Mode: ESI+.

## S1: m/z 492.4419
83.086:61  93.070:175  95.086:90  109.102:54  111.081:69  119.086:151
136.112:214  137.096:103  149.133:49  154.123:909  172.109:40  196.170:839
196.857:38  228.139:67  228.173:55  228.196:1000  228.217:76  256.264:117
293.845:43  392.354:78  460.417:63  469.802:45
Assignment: Ion formula probably C31H58NO3+. Estimated probability 0.81. Retention 11.3 min.
Annotated peaks: 83.086: C6H11+; 93.070: C7H9+; 95.086: C7H11+; 109.102: C8H13+; 111.081: C7H11O+; 119.086: C9H11+; 136.112: C9H14N+; 137.096: C9H13O+; 149.133: C11H17+; 154.123: C9H16NO+; 196.170: C12H22NO+; 228.196: C13H26NO2+; 256.264: C16H34NO+; 392.354: C25H46NO2+; 460.417: C30H54NO2+ (loss of CH4O)

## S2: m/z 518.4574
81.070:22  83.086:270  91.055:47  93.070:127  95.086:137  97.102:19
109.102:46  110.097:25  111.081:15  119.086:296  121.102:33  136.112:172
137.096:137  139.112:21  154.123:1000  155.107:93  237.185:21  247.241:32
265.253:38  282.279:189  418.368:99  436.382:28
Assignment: The ion is C33H60NO3+. Estimated probability 0.98. Retention 11.4 min.
Annotated peaks: 83.086: C6H11+; 91.055: C7H7+; 93.070: C7H9+; 95.086: C7H11+; 109.102: C8H13+; 119.086: C9H11+; 136.112: C9H14N+; 137.096: C9H13O+; 154.123: C9H16NO+; 155.107: C9H15O2+; 282.279: C18H36NO+; 418.368: C27H48NO2+

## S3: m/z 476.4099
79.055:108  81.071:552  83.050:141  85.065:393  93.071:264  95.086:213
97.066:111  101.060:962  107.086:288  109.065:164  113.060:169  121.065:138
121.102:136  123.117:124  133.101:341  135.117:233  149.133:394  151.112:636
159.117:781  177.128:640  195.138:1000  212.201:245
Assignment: Ion formula probably C30H54NO3+. Estimated probability 0.88. Retention 11.1 min.
Annotated peaks: 79.055: C6H7+; 81.071: C6H9+; 83.050: C5H7O+; 85.065: C5H9O+; 93.071: C7H9+; 95.086: C7H11+; 97.066: C6H9O+; 101.060: C5H9O2+; 107.086: C8H11+; 109.065: C7H9O+; 113.060: C6H9O2+; 121.065: C8H9O+; 121.102: C9H13+; 123.117: C9H15+; 133.101: C10H13+; 135.117: C10H15+; 149.133: C11H17+; 151.112: C10H15O+; 159.117: C12H15+; 177.128: C12H17O+; 195.138: C12H19O2+; 212.201: C13H26NO+

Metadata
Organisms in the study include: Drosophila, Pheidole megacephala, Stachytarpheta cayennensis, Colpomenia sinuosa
MS platform: Q Exactive
Preparation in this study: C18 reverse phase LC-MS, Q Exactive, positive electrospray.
Extract: methanol (100%)
Method: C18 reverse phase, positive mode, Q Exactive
Material: seawater dissolved organic matter
Latitude and longitude as deposited: 21.64 N, 158.07 W
Data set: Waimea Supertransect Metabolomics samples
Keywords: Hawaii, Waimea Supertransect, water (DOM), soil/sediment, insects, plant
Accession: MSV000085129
